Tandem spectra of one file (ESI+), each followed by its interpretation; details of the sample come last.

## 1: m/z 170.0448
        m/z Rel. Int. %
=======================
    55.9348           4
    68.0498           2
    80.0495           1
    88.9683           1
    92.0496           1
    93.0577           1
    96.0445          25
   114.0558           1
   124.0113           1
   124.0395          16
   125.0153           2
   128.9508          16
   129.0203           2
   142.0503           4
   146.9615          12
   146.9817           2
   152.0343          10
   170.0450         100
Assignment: Likely formula C7H7NO4 ([M+H]+, ion C7H8NO4+). Observed at 202 s.
Peak assignments: 68.0498: C4H6N+ loss of C3H2O4; 80.0495: C5H6N+ loss of C2H2O4; 92.0496: C6H6N+ loss of CH2O4; 96.0445: C5H6NO+ loss of C2H2O3; 114.0558: C5H8NO2+ loss of C2O2; 124.0395: C6H6NO2+ loss of CH2O2; 142.0503: C6H8NO3+ loss of CO; 152.0343: C7H6NO3+ loss of H2O; 170.0450: C7H8NO4+ (precursor)
Ranked candidates for C7H7NO4 [M+H]+: 5-amino-2,3-dihydroxybenzoic acid, Nc1cc(O)c(O)c(C(=O)O)c1: 0.11; 4-amino-2,5-dihydroxybenzoic acid, Nc1cc(O)c(C(=O)O)cc1O: 0.06; 3,5-Dihydroxyanthranilic acid, Nc1c(O)cc(O)cc1C(=O)O: 0.04; none of these: 0.79

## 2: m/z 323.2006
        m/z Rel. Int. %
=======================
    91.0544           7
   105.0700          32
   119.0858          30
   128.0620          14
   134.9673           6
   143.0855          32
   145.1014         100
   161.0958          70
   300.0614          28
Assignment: Composition C22H27O2+; not identified further. Observed at 1119 s.
Peak assignments: 91.0544: C7H7+; 105.0700: C8H9+; 119.0858: C9H11+; 128.0620: C10H8+•; 143.0855: C11H11+ loss of C11H16O2; 145.1014: C11H13+ loss of C11H14O2; 161.0958: C11H13O+ loss of C11H14O

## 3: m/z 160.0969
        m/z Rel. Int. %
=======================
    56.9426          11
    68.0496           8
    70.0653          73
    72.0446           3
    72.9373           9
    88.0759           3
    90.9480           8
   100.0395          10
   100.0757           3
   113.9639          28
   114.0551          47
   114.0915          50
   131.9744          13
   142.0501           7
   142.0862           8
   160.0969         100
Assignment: Likely formula C7H13NO3 ([M+H]+, ion C7H14NO3+). Observed at 87 s.
Peak assignments: 68.0496: C4H6N+ loss of C3H8O3; 70.0653: C4H8N+ loss of C3H6O3; 72.0446: C3H6NO+ loss of C4H8O2; 88.0759: C4H10NO+ loss of C3H4O2; 100.0395: C4H6NO2+ loss of C3H8O; 100.0757: C5H10NO+ loss of C2H4O2; 114.0551: C5H8NO2+ loss of C2H6O; 114.0915: C6H12NO+ loss of CH2O2; 142.0862: C7H12NO2+ loss of H2O; 160.0969: C7H14NO3+ (precursor)
Ranked candidates for C7H13NO3 [M+H]+: Medicanine, O=C(O)C1CCN1CCCO: 0.42; 1-(2-hydroxyethyl)pyrrolidine-2-carboxylic acid, O=C(O)C1CCCN1CCO: 0.06; 1-(1-hydroxyethyl)pyrrolidine-2-carboxylic acid, CC(O)N1CCCC1C(=O)O: 0.05; none of these: 0.47

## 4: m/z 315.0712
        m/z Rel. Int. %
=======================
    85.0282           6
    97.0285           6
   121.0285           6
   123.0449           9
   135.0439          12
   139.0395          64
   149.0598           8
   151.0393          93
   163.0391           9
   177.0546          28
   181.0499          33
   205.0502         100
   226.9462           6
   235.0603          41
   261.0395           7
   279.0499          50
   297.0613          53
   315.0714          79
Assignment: Composition C13H15O9+; not identified further. Observed at 378 s.
Peak assignments: 85.0282: C4H5O2+; 97.0285: C5H5O2+; 121.0285: C7H5O2+ loss of C6H10O7; 123.0449: C7H7O2+ loss of C6H8O7; 135.0439: C8H7O2+ loss of C5H8O7; 139.0395: C7H7O3+ loss of C6H8O6; 149.0598: C9H9O2+ loss of C4H6O7; 151.0393: C8H7O3+ loss of C5H8O6; 163.0391: C9H7O3+ loss of C4H8O6; 177.0546: C10H9O3+ loss of C3H6O6; 181.0499: C9H9O4+ loss of C4H6O5; 205.0502: C11H9O4+ loss of C2H6O5; 235.0603: C12H11O5+ loss of CH4O4; 261.0395: C13H9O6+ loss of 3 H2O; 279.0499: C13H11O7+ loss of 2 H2O; 297.0613: C13H13O8+ loss of H2O; 315.0714: C13H15O9+ (precursor)

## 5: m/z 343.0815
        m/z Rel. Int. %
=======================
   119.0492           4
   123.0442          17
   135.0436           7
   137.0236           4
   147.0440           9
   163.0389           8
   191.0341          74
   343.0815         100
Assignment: Likely formula C18H14O7 ([M+H]+, ion C18H15O7+). Likely class: Flavonoids. Observed at 864 s.
Peak assignments: 119.0492: C8H7O+; 123.0442: C7H7O2+; 135.0436: C8H7O2+; 137.0236: C7H5O3+; 147.0440: C9H7O2+ loss of C9H8O5; 163.0389: C9H7O3+ loss of C9H8O4; 191.0341: C10H7O4+ loss of C8H8O3; 343.0815: C18H15O7+ (precursor)
Ranked candidates for C18H14O7 [M+H]+: O=c1ccc2c(O)cc3c(c2o1)CC(O)C(c1ccc(O)c(O)c1)O3: 0.14; Phyllocoumarin, O=c1ccc2c3c(c(O)cc2o1)CC(O)C(c1ccc(O)c(O)c1)O3: 0.10; none of these: 0.76

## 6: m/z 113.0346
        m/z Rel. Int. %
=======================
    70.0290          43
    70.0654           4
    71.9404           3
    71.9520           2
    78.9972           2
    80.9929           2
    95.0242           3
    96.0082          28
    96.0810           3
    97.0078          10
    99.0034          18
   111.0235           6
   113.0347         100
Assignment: [M+H]+, C4H4N2O2, O=c1cc[nH]c(=O)[nH]1, Uracil [level 2]. (Organoheterocyclic compounds > Diazines). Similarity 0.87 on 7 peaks. Observed at 102 s.
Peak assignments: 70.0290: C3H4NO+ loss of HNCO; 95.0242: C4H3N2O+ loss of H2O; 96.0082: C4H2NO2+ loss of NH3; 113.0347: C4H5N2O2+ (precursor)

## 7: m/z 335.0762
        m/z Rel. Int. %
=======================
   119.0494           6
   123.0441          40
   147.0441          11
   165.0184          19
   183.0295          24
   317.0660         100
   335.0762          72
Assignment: Likely formula C16H14O8 ([M+H]+, ion C16H15O8+). Observed at 533 s.
Peak assignments: 119.0494: C8H7O+; 123.0441: C7H7O2+; 147.0441: C9H7O2+ loss of C7H8O6; 165.0184: C8H5O4+ loss of C8H10O4; 183.0295: C8H7O5+ loss of C8H8O3; 317.0660: C16H13O7+ loss of H2O; 335.0762: C16H15O8+ (precursor)
Ranked candidates for C16H14O8 [M+H]+: O=C(O)c1c(O)cc(O)c2c1OC(c1ccc(O)c(O)c1)C(O)C2 (in silico): 0.14; none of these: 0.86

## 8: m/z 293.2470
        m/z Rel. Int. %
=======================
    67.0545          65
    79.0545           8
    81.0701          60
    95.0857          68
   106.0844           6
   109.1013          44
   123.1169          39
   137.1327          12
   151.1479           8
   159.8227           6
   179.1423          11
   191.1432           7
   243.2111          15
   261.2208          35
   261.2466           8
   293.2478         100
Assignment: Composition C19H33O2+; not identified further. Likely class: Fatty Acyls. Observed at 1253 s.
Peak assignments: 67.0545: C5H7+; 79.0545: C6H7+; 81.0701: C6H9+; 95.0857: C7H11+ loss of C12H22O2; 109.1013: C8H13+ loss of C11H20O2; 123.1169: C9H15+ loss of C10H18O2; 137.1327: C10H17+ loss of C9H16O2; 151.1479: C11H19+ loss of C8H14O2; 191.1432: C13H19O+ loss of C6H14O; 243.2111: C18H27+ loss of CH6O2; 261.2208: C18H29O+ loss of CH4O; 293.2478: C19H33O2+ (precursor)

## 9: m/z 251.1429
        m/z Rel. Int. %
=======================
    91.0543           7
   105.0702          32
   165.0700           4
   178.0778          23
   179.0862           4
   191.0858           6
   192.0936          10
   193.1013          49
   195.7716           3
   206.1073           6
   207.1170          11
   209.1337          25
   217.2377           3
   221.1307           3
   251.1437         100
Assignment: Composition C18H19O+; not identified further. Observed at 1093 s.
Peak assignments: 91.0543: C7H7+ loss of C11H12O; 105.0702: C8H9+ loss of C10H10O; 165.0700: C13H9+ loss of C5H10O; 178.0778: C14H10+•; 179.0862: C14H11+ loss of C4H8O; 191.0858: C15H11+ loss of C3H8O; 192.0936: C15H12+•; 193.1013: C15H13+ loss of C3H6O; 207.1170: C16H15+ loss of C2H4O; 209.1337: C16H17+ loss of C2H2O; 251.1437: C18H19O+ (precursor)

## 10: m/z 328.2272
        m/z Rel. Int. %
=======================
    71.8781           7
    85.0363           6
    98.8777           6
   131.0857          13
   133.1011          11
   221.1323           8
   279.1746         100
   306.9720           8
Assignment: Likely formula C21H26O2 ([M+NH4]+, ion C21H30NO2+). Observed at 1130 s.
Peak assignments: 131.0857: C10H11+ loss of C11H19NO2; 133.1011: C10H13+ loss of C11H17NO2; 279.1746: C20H23O+ loss of CH7NO

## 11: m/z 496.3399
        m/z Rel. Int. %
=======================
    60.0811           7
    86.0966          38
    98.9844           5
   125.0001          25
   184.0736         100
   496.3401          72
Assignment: Composition C24H51NO7P+; not identified further. Likely class: Glycerophospholipids. Observed at 1081 s.
Peak assignments: 60.0811: C3H10N+; 86.0966: C5H12N+; 98.9844: H4O4P+; 125.0001: C2H6O4P+; 184.0736: C5H15NO4P+; 496.3401: C24H51NO7P+ (precursor)

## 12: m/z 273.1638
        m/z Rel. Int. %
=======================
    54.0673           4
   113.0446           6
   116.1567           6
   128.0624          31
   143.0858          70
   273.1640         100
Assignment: Best ion formula, uncertain: C21H21+. Observed at 1103 s.
Peak assignments: 128.0624: C10H8+•; 143.0858: C11H11+ loss of C10H10; 273.1640: C21H21+ (precursor)

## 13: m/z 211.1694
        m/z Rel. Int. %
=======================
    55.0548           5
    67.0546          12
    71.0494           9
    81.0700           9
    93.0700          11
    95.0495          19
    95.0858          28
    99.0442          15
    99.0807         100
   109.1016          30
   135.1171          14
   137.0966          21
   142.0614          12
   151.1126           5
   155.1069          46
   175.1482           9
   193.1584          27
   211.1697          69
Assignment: Composition C13H23O2+; not identified further. Observed at 942 s.
Peak assignments: 55.0548: C4H7+ loss of C9H16O2; 67.0546: C5H7+ loss of C8H16O2; 71.0494: C4H7O+ loss of C9H16O; 81.0700: C6H9+ loss of C7H14O2; 93.0700: C7H9+ loss of C6H14O2; 95.0495: C6H7O+ loss of C7H16O; 95.0858: C7H11+ loss of C6H12O2; 99.0442: C5H7O2+ loss of C8H16; 99.0807: C6H11O+ loss of C7H12O; 109.1016: C8H13+ loss of C5H10O2; 135.1171: C10H15+ loss of C3H8O2; 137.0966: C9H13O+ loss of C4H10O; 151.1126: C10H15O+ loss of C3H8O; 155.1069: C9H15O2+ loss of C4H8; 175.1482: C13H19+ loss of 2 H2O; 193.1584: C13H21O+ loss of H2O; 211.1697: C13H23O2+ (precursor)

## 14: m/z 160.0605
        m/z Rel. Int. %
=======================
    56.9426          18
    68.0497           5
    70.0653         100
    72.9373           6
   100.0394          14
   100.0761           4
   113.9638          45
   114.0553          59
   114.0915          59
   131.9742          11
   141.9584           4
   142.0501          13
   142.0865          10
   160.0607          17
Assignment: Composition C6H10NO4+; not identified further. Observed at 87 s.
Peak assignments: 68.0497: C4H6N+ loss of C2H4O4; 70.0653: C4H8N+ loss of C2H2O4; 100.0394: C4H6NO2+ loss of C2H4O2; 114.0553: C5H8NO2+ loss of CH2O2; 142.0501: C6H8NO3+ loss of H2O; 160.0607: C6H10NO4+ (precursor)
Ranked candidates for C6H9NO4 [M+H]+: 2-(ethylideneamino)butanedioic acid, CC=NC(CC(=O)O)C(=O)O: 0.07; pyrrolidine-1,2-dicarboxylic acid, O=C(O)C1CCCN1C(=O)O: 0.05; 2-iminohexanedioic acid, N=C(CCCC(=O)O)C(=O)O: 0.04; none of these: 0.84

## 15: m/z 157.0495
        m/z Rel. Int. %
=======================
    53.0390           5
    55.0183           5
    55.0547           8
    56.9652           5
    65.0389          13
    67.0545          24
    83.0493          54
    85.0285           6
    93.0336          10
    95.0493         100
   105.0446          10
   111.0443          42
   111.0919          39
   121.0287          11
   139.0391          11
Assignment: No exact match. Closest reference: Quinic acid, O=C(O)C1(O)CC(O)C(O)C(O)C1 ([M+H-H2O]+ 175.0601), shifted by -18.0106 (-H2O). That gives C7H9O4+. The formula is firmer than the structure. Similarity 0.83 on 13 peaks. Observed at 88 s.
Peak assignments: 55.0183: C3H3O+ loss of C4H6O3; 55.0547: C4H7+ loss of C3H2O4; 65.0389: C5H5+ loss of C2H4O4; 67.0545: C5H7+ loss of C2H2O4; 83.0493: C5H7O+ loss of C2H2O3; 85.0285: C4H5O2+ loss of C3H4O2; 93.0336: C6H5O+ loss of CH2O2 + H2O; 95.0493: C6H7O+ loss of CH2O3; 111.0443: C6H7O2+ loss of CH2O2; 121.0287: C7H5O2+ loss of 2 H2O; 139.0391: C7H7O3+ loss of H2O

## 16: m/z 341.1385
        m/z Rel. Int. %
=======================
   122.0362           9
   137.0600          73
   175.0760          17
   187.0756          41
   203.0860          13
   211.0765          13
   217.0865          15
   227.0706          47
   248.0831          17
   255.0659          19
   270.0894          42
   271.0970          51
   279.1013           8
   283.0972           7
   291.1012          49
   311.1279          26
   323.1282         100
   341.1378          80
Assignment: Composition C20H21O5+; not identified further. Observed at 960 s.
Peak assignments: 137.0600: C8H9O2+; 175.0760: C11H11O2+ loss of C9H10O3; 187.0756: C12H11O2+ loss of C8H10O3; 203.0860: C16H11+ loss of C4H10O5; 211.0765: C14H11O2+ loss of C6H10O3; 217.0865: C13H13O3+ loss of C7H8O2; 227.0706: C14H11O3+ loss of C6H10O2; 248.0831: C17H12O2+•; 255.0659: C15H11O4+ loss of C5H10O; 270.0894: C16H14O4+•; 271.0970: C16H15O4+ loss of C4H6O; 279.1013: C18H15O3+ loss of C2H6O2; 283.0972: C17H15O4+ loss of C3H6O; 291.1012: C19H15O3+ loss of CH6O2; 311.1279: C19H19O4+ loss of CH2O; 323.1282: C20H19O4+ loss of H2O; 341.1378: C20H21O5+ (precursor)

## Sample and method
Sample origin: Camellia sinensis
Instrument: Thermo Q-Exactive Focus
Material: dark tea leaves
Time: 1 years storage
Treatment: Pu-erh tea
Factory: Yunnan Menghai Tea Factory
Title: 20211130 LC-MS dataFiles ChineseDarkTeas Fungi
